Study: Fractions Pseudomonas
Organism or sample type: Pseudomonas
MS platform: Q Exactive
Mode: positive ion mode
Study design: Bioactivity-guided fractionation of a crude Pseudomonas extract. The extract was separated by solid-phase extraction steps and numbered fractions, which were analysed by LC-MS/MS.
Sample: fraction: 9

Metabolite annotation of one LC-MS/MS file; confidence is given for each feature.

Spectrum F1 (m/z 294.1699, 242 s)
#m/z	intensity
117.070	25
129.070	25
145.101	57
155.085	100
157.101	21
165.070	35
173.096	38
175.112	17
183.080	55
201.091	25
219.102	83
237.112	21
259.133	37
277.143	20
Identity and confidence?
Ion formula C16H24NO4+; adduct and structure open.

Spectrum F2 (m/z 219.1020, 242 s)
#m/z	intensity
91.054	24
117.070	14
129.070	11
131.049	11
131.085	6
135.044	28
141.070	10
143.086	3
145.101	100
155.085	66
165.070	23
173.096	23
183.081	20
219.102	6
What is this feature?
Ion formula C13H15O3+; adduct and structure open.

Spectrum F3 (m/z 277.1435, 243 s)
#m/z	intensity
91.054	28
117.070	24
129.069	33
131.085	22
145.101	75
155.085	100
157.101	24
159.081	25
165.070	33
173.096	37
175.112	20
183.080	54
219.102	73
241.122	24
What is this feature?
Ion formula C16H21O4+; adduct and structure open.

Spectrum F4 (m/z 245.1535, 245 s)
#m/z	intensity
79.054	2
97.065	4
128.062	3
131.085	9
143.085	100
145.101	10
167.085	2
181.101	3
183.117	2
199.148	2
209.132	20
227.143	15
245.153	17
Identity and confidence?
Ion formula C16H21O2+; adduct and structure open.

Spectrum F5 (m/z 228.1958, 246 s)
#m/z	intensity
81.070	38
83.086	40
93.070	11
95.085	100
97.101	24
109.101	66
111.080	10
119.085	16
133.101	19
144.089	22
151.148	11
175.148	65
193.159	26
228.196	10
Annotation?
Ion formula C13H26NO2+; adduct and structure open. Likely class: Fatty Acyls.

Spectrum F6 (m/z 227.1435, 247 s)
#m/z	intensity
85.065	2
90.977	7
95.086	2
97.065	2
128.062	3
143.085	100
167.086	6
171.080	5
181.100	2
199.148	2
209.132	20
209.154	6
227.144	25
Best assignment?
Ion formula C16H19O+; adduct and structure open.

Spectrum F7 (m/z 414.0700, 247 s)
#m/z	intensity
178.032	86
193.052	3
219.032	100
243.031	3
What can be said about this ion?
Main product ions: 219.032 C8H11O5S+, 178.032 C9H8NOS+. Formula only (level 4): ion C13H20NO12S+; adduct uncertain.

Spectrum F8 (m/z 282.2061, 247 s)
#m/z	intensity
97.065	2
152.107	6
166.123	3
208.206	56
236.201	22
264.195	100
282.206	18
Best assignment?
Likely formula C16H27NO3 ([M+H]+, ion C16H28NO3+).
